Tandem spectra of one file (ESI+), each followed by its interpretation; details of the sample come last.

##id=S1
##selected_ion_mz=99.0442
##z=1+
(99.0443 100) = C5H7O2+ (precursor) | (71.0493 63) = C4H7O+ loss of CO | (81.0700 44) | (69.0337 38) = C4H5O+ loss of CH2O | (53.0390 30) = C4H5+ loss of CH2O2
(57.0339 19) = C3H5O+ loss of C2H2O | (81.0336 16) = C5H5O+ loss of H2O | (79.0543 14) | (55.0546 12) = C4H7+ loss of CO2 | (82.0288 12)
(71.0604 11) | (55.0183 6) = C3H3O+ loss of C2H4O | (56.0499 4) | (54.0342 4) | (58.0292 4)
(82.0654 3) | (71.0129 3) = C3H3O2+ loss of C2H4 | (53.0026 3) = C3HO+ loss of C2H6O | (81.0166 3) | (57.0702 3)
//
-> Composition C5H7O2+; not identified further. May be an in-source fragment. Estimated probability 0.91. tR 4 s.

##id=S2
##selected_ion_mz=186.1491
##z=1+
(84.0445 100) = C4H6NO+ | (126.0551 90) | (85.0285 90) = C4H5O2+ | (114.0551 62) = C5H8NO2+ loss of C5H12 | (140.1436 62) = C9H18N+ loss of CH2O2
(186.1486 55) = C10H20NO2+ (precursor) | (144.0657 48) | (138.0552 44) | (140.0707 36) | (70.0653 35) = C4H8N+
(98.0602 33) = C5H8NO+ loss of C5H12O | (96.0445 32) = C5H6NO+ loss of C5H14O | (141.0660 32) | (60.0447 30) = C2H6NO+ | (169.0609 23)
(72.0809 23) = C4H10N+ | (84.0809 21) = C5H10N+ | (55.0546 19) = C4H7+ | (168.0655 18) | (112.0759 17) = C6H10NO+ loss of C4H10O
(69.0701 17) = C5H9+ | (57.0702 15) = C4H9+
//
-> Composition C10H20NO2+; not identified further. Estimated probability 0.97. tR 8 s.

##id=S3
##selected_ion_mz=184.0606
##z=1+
(142.0501 100) = C6H8NO3+ loss of C2H2O | (72.0810 48) | (138.0550 30) = C7H8NO2+ loss of CH2O2 | (69.0701 27) = C5H9+ | (70.0654 26) = C4H8N+
(84.0444 23) = C4H6NO+ | (96.0445 23) = C5H6NO+ loss of C3H4O3 | (124.0394 23) = C6H6NO2+ loss of C2H4O2 | (138.0913 22) | (184.0605 21) = C8H10NO4+ (precursor)
(139.0500 21) | (57.0703 20) | (166.0492 18) = C8H8NO3+ loss of H2O | (114.0551 17) = C5H8NO2+ loss of C3H2O2 | (67.0545 17) = C5H7+
(55.0546 17) = C4H7+ | (68.0497 17) = C4H6N+ | (84.0811 15) = C5H10N+ loss of C3O4 | (139.0867 15) | (124.0756 15)
(82.0653 14) = C5H8N+ | (86.0602 14) = C4H8NO+ loss of C4H2O3
//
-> Composition C8H10NO4+; not identified further. Estimated probability 0.98. tR 10 s.
Ranked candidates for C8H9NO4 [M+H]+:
- 0.07 2-(N-vinylacetamide)-4-hydroxymethyl-3-ene-butyrolactone, CC(=O)NC=C1C=C(CO)OC1=O
- 0.04 CC=C1OC2CC(=O)N2C1C(=O)O
- 0.04 CC(=O)NC1=CC(O)C2OC2C1=O
- 0.85 none of these

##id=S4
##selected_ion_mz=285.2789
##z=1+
(57.0703 100) = C4H9+ | (71.0857 49) = C5H11+ | (285.2774 43) = C18H37O2+ (precursor) | (95.0856 41) = C7H11+ | (69.0701 39) = C5H9+
(55.0546 39) = C4H7+ | (81.0700 38) = C6H9+ | (67.0544 31) = C5H7+ | (85.1013 26) = C6H13+ | (89.0598 26)
(83.0856 22) = C6H11+ | (93.0701 20) = C7H9+ | (109.1014 18) = C8H13+ | (156.0114 17) | (103.0755 16) = C5H11O2+
(97.1013 16) = C7H13+ | (71.0494 13) = C4H7O+ | (107.0857 12) = C8H11+ | (79.0543 11) = C6H7+ | (91.0542 11)
(121.1013 11) = C9H13+ | (105.0698 11)
//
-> Composition C18H37O2+; not identified further. Estimated probability 1.00. tR 14 s.

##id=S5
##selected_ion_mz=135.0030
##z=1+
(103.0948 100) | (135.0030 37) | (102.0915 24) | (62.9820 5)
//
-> No confident match or formula. tR 18 s.

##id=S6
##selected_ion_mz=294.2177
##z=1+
(72.0809 100) = C4H10N+ | (206.1178 94) = C12H16NO2+ loss of C4H12N2 | (294.2177 53) = C16H28N3O2+ (precursor) | (107.0492 52) | (277.1913 44) = C16H25N2O2+ loss of NH3
(223.1442 10) = C12H19N2O2+ loss of C4H9N | (84.0809 6) | (149.0598 6) = C9H9O2+ | (100.0758 5)
//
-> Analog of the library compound (NCCCCNCCCNC(=O)C=Cc1ccccc1); mass difference +18.0106, +H2O. Ion formula C16H28N3O2+. The link is tentative. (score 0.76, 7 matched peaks). tR 30 s.

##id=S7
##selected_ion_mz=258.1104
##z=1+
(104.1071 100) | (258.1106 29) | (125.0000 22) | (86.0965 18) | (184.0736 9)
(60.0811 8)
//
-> Unknown. tR 37 s.

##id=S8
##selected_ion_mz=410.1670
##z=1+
(110.0714 100) = C5H8N3+ | (295.1041 45) = C12H15N4O5+ | (410.1670 14) = C17H24N5O7+ (precursor) | (156.0769 11) = C6H10N3O2+ | (249.0986 9) = C11H13N4O3+
(392.1561 7) = C17H22N5O6+ loss of H2O | (267.1089 5) = C11H15N4O4+ | (190.0614 5) = C9H8N3O2+ | (207.0881 5) = C9H11N4O2+
//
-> Likely formula C17H23N5O7 ([M+H]+, ion C17H24N5O7+). Estimated probability 1.00. tR 44 s.
Ranked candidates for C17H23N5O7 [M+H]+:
- 0.22 CC(=O)NC(CC(=O)O)C(=O)NC(Cc1cnc[nH]1)C(=O)N1CCCC1C(=O)O (in silico)
- 0.78 none of these

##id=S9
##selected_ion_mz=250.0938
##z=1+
(136.0620 100) = C5H6N5+ | (250.0938 22) = C10H12N5O3+ (precursor) | (114.0664 11) = C4H8N3O+
//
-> Likely formula C10H11N5O3 ([M+H]+, ion C10H12N5O3+). Estimated probability 0.90. tR 49 s.
Ranked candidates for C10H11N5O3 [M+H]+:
- 0.21 Nc1ncnc2c1ncn2C1OC(CO)C2OC21
- 0.08 3-(6-aminopurin-9-yl)-2-oxabicyclo[3.1.0]hexane-5,6-diol, Nc1ncnc2c1ncn2C1CC2(O)C(O)C2O1
- 0.06 2-(6-aminopurin-9-yl)-5-methylideneoxolane-3,4-diol, C=C1OC(n2cnc3c(N)ncnc32)C(O)C1O
- 0.65 none of these

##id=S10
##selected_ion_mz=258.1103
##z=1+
(104.1071 100) = C5H14NO+ | (258.1110 26) = C8H21NO6P+ (precursor) | (86.0965 23) = C5H12N+ | (125.0001 21) = C2H6O4P+ | (70.0654 14)
(84.0808 14) | (72.0809 12) | (184.0736 12) = C5H15NO4P+ loss of C3H6O2 | (60.0812 11) = C3H10N+
//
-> C8H21NO6P, [M]+: Glycero-3-phosphocholine or an isomer (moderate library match). C[N+](C)(C)CCOP(=O)(O)OCC(O)CO. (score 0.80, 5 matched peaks). tR 74 s.

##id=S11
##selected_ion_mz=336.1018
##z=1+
(70.0653 100) = C4H8N+ | (148.0757 94) = C9H10NO+ | (189.0330 91) | (190.0327 82) = C10H8NOS+ | (110.0714 59) = C5H8N3+
(143.0276 43) = C5H7N2OS+ | (84.0808 42) = C5H10N+ | (336.1020 35) = C15H18N3O4S+ (precursor) | (86.0058 34) = C3H4NS+ | (146.0603 32) = C9H8NO+
(203.0486 31) = C7H11N2O3S+ | (174.0789 26) = C10H10N2O+• | (134.0600 13) = C8H8NO+ | (86.0965 12) = C5H12N+ | (129.1021 11) = C6H13N2O+
(116.0164 11) = C4H6NOS+ | (100.0214 8) = C4H6NS+ | (155.0812 7) = C7H11N2O2+ | (127.0867 7) = C6H11N2O+ | (55.0544 7) = C4H7+
(176.0718 7) = C10H10NO2+ | (125.0391 6)
//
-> Likely formula C15H17N3O4S ([M+H]+, ion C15H18N3O4S+). Estimated probability 0.92. tR 82 s.
Ranked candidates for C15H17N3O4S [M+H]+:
- 0.23 O=C(O)CNC(=O)C1CSC(Cc2c[nH]c3ccc(O)cc23)N1 (in silico)
- 0.77 none of these

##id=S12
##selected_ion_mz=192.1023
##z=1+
(192.1021 100) = C11H14NO2+ (precursor) | (146.0602 87) = C9H8NO+ loss of C2H6O | (150.0915 10) = C9H12NO+ loss of C2H2O | (174.0551 5)
//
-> Composition C11H14NO2+; not identified further. Estimated probability 0.93. tR 137 s.

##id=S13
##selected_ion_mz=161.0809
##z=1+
(101.0599 100) = C5H9O2+ loss of C2H4O2 | (129.0548 37) = C6H9O3+ loss of CH4O | (59.0495 32) = C3H7O+ | (118.0282 7) | (127.0336 4)
//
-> Likely formula C7H12O4 ([M+H]+, ion C7H13O4+). Estimated probability 0.96. tR 145 s.
Ranked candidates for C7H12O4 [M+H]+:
- 0.37 Dimethyl glutarate, COC(=O)CCCC(=O)OC
- 0.04 Methyl hexanedioate, COC(=O)CCCCC(=O)O
- 0.03 dimethyl 2-methylbutanedioate, COC(=O)CC(C)C(=O)OC
- 0.56 none of these

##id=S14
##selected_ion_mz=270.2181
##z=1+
(210.1855 100) = C13H24NO+ loss of CH4N2O | (227.2120 41) = C13H27N2O+ loss of HNCO | (88.0758 35) = C4H10NO+ | (88.1122 35) = C5H14N+ | (81.0700 25) = C6H9+
(95.0856 21) = C7H11+ | (71.0858 14) = C5H11+ | (67.0543 13) = C5H7+ | (93.0701 12) = C7H9+ | (55.0546 11) = C4H7+
(69.0700 11) = C5H9+ | (56.0499 10) = C3H6N+ | (109.1012 10) = C8H13+ | (72.0808 9) = C4H10N+ | (151.1123 9) = C10H15O+
(79.0542 9) = C6H7+ | (123.0805 8) = C8H11O+ | (70.0653 8) = C4H8N+ | (84.0444 8) = C4H6NO+ | (57.0702 5) = C4H9+
(105.0701 5) = C8H9+ | (86.0965 4) = C5H12N+
//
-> Likely formula C14H27N3O2 ([M+H]+, ion C14H28N3O2+). Estimated probability 0.78. tR 150 s.

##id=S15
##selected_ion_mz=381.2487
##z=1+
(59.0495 100) = C3H7O+ | (131.0705 63) = C6H11O3+ | (103.0755 9) = C5H11O2+ | (223.9465 5) | (72.0810 4)
//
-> Likely formula C18H36O8 ([M+H]+, ion C18H37O8+). Estimated probability 0.94. tR 154 s.
Ranked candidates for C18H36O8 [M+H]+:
- 0.18 CC(O)COC(C)COC(C)COC(C)COC(C)COC(C)C(=O)O (in silico)
- 0.05 CC(O)COC(C)COC(C)COC(C)C(=O)OC(C)COC(C)CO
- 0.03 CC(O)COC(C)COC(C)COC(C)COC(C)COCCC(=O)O
- 0.74 none of these

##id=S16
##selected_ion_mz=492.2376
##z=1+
(71.0857 100) = C5H11+ | (363.1951 94) = C16H31N2O5S+ | (57.0703 70) = C4H9+ | (105.0007 65) = C3H5O2S+ | (417.2056 37) = C19H33N2O6S+ loss of C2H5NO2
(260.1682 35) = C13H26NO2S+ | (130.0323 35) = C5H8NOS+ | (346.1682 33) = C16H28NO5S+ | (84.0446 28) = C4H6NO+ | (85.0108 24) = C4H5S+
(113.0058 24) = C5H5OS+ | (116.0167 22) = C4H6NOS+ | (86.0965 21) = C5H12N+ | (216.0323 20) = C8H10NO4S+ | (69.0701 18) = C5H9+
(55.0183 18) = C3H3O+ | (217.1258 16) = C11H21O2S+ | (144.0113 15) = C5H6NO2S+ | (234.0437 15) = C8H12NO5S+ | (129.0660 14) = C5H9N2O2+
(84.0809 12) = C5H10N+ | (113.1327 11) = C8H17+
//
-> Likely formula C21H37N3O8S ([M+H]+, ion C21H38N3O8S+). Estimated probability 0.95. tR 157 s.
Ranked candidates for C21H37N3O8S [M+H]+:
- 0.13 CCCCC(CC)COC(=O)CCSCC(NC(=O)CCC(N)C(=O)O)C(=O)NCC(=O)O (in silico)
- 0.04 CCCCCCCCOC(=O)CCSCC(NC(=O)CCC(N)C(=O)O)C(=O)NCC(=O)O (in silico)
- 0.83 none of these

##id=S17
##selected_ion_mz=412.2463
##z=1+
(104.1072 100) = C5H14NO+ | (184.0737 93) = C5H15NO4P+ | (86.0966 43) = C5H12N+ | (412.2472 40) = C18H39NO7P+ (precursor) | (124.9999 25) = C2H6O4P+
(60.0811 15) = C3H10N+ | (394.2343 8) | (229.1799 6) = C13H25O3+ | (71.0730 5) | (81.0701 5) = C6H9+
(70.0653 4) = C4H8N+ | (67.0544 4) = C5H7+ | (95.0856 4) = C7H11+
//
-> Fragments are those of a lysophosphatidylcholine. Mass fits LPC 10:0, C18H38NO7P, as [M+H]+. tR 157 s.

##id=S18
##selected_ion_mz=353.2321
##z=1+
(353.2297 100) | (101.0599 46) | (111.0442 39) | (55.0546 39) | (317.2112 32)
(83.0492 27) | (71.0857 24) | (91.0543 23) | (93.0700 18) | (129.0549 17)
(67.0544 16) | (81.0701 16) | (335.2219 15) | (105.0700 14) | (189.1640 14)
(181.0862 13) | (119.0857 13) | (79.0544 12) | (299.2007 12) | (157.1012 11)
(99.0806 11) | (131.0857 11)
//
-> Unknown. tR 161 s.

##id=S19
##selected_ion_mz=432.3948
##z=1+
(432.3949 100) = C27H50N3O+ (precursor) | (72.0809 31) = C4H10N+ | (112.1122 26) = C7H14N+ | (84.0809 24) = C5H10N+ | (415.3685 15) = C27H47N2O+ loss of NH3
(344.2949 10) = C23H38NO+ loss of C4H12N2 | (58.0655 10) = C3H8N+ | (358.3108 8) = C24H40NO+ loss of C3H10N2 | (91.0543 7) = C7H7+ | (67.0544 7) = C5H7+
(81.0700 5) = C6H9+ | (93.0700 5) = C7H9+ | (79.0543 5) = C6H7+ | (105.0700 5) = C8H9+ | (95.0856 4) = C7H11+
(70.0653 4) = C4H8N+ | (55.0546 3) = C4H7+ | (129.1387 3) = C7H17N2+ | (133.1013 3) = C10H13+ | (119.0857 3) = C9H11+
(69.0700 3) = C5H9+ | (235.1325 2)
//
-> Likely formula C27H49N3O ([M+H]+, ion C27H50N3O+). Estimated probability 1.00. tR 162 s.

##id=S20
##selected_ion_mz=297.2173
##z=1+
(195.1495 100) = C11H19N2O+ | (279.2068 47) = C16H27N2O2+ loss of H2O | (178.1228 24) = C11H16NO+ | (297.2165 13) = C16H29N2O3+ (precursor) | (57.0703 11) = C4H9+
(95.0856 7) = C7H11+ | (81.0699 7) = C6H9+ | (67.0544 6) = C5H7+ | (150.1277 6) = C10H16N+ | (161.0964 5) = C11H13O+
(93.0701 5) = C7H9+ | (279.2324 4) | (69.0701 4) = C5H9+ | (234.9995 4)
//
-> Composition C16H29N2O3+; not identified further. Estimated probability 0.97. tR 162 s.

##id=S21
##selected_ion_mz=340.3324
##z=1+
(340.3325 100) = C20H42N3O+ (precursor) | (72.0809 37) = C4H10N+ | (252.2325 29) = C16H30NO+ loss of C4H12N2 | (323.3062 24) = C20H39N2O+ loss of NH3 | (112.1122 21) = C7H14N+
(84.0809 16) = C5H10N+ | (266.2483 16) = C17H32NO+ loss of C3H10N2 | (58.0655 10) = C3H8N+ | (95.0856 8) = C7H11+ | (203.0277 6)
(55.0546 5) = C4H7+ | (69.0701 5) = C5H9+ | (81.0700 4) = C6H9+ | (83.0856 3) = C6H11+ | (269.2593 3) = C16H33N2O+ loss of C4H9N
(121.1013 3) = C9H13+ | (67.0545 2) = C5H7+ | (97.1014 2) = C7H13+ | (129.1387 2) = C7H17N2+ | (177.0120 2)
(109.1013 2) = C8H13+ | (298.9375 2)
//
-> Likely formula C20H41N3O ([M+H]+, ion C20H42N3O+). Estimated probability 0.96. tR 163 s.

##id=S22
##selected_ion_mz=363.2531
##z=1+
(363.2530 100) = C22H35O4+ (precursor) | (327.2318 78) = C22H31O2+ loss of 2 H2O | (81.0700 69) = C6H9+ | (67.0545 69) = C5H7+ | (345.2429 62) = C22H33O3+ loss of H2O
(93.0700 58) = C7H9+ | (91.0544 53) = C7H7+ | (95.0857 53) = C7H11+ | (79.0544 49) = C6H7+ | (105.0700 48) = C8H9+
(69.0701 43) = C5H9+ | (119.0857 40) = C9H11+ | (131.0858 37) = C10H11+ | (95.0492 34) = C6H7O+ | (55.0546 32) = C4H7+
(107.0857 29) = C8H11+ | (117.0700 29) = C9H9+ | (121.1014 26) = C9H13+ | (145.1013 24) = C11H13+ | (129.0701 22) = C10H9+
(143.0857 21) = C11H11+ | (133.1014 21) = C10H13+
//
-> Composition C22H35O4+; not identified further. Estimated probability 1.00. tR 165 s.

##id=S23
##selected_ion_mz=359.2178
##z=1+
(162.1279 100) = C11H16N+ | (282.1703 66) = C15H24NO4+ loss of C2H7NO2 | (180.1385 36) = C11H18NO+ | (79.0544 24) = C6H7+ | (93.0700 16) = C7H9+
(359.2188 14) = C17H31N2O6+ (precursor) | (135.1170 14) = C10H15+ | (81.0700 13) = C6H9+ | (222.1492 12) = C13H20NO2+ | (106.0653 12) = C7H8N+
(133.0889 10) = C9H11N+• | (85.0285 10) = C4H5O2+ | (107.0855 8) = C8H11+ | (95.0856 8) = C7H11+ | (91.0544 8) = C7H7+
(138.1278 8) = C9H16N+ | (145.1014 8) = C11H13+ | (105.0701 7) = C8H9+ | (84.0809 7) = C5H10N+ | (67.0544 6) = C5H7+
(153.1277 6) = C10H17O+ | (69.0701 5) = C5H9+
//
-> Likely formula C17H27NO6 ([M+NH4]+, ion C17H31N2O6+). Estimated probability 0.74. tR 166 s.

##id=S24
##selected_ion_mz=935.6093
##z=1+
(184.0735 100) = C5H15NO4P+ | (104.1070 95) = C5H14NO+ | (468.3086 80) = C22H47NO7P+ | (86.0965 46) = C5H12N+ | (124.9999 25) = C2H6O4P+
(450.2981 8) = C22H45NO6P+ | (71.0731 5)
//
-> Composition C44H93N2O14P2+; not identified further. Estimated probability 0.98. tR 170 s.

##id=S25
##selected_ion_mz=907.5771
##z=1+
(313.2740 100) = C19H37O3+ | (454.2932 68) = C21H45NO7P+ | (436.2826 42) = C21H43NO6P+ | (282.2795 11) = C18H36NO+ | (71.0857 9) = C5H11+
(393.2411 7) = C19H38O6P+ | (95.0856 7) = C7H11+ | (85.1013 6) = C6H13+ | (98.9843 5) = H4O4P+ | (184.0736 4) = C5H15NO4P+
//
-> Composition C42H89N2O14P2+; not identified further. Estimated probability 0.99. tR 176 s.

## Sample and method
Source: Mus musculus
MS platform: Q Exactive
Study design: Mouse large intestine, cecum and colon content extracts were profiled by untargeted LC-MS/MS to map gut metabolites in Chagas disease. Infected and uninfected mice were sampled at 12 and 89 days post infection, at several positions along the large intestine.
This injection: setting: 2.5 cm from anus; health: healthy; method: reverse phase C8, positive ESI, Q Exactive Plus, ddMS2; treatment: uninfected control; material: large intestine tissue; time: 12 days post infection
Title: Mice GIMap Large-Intestine Positive
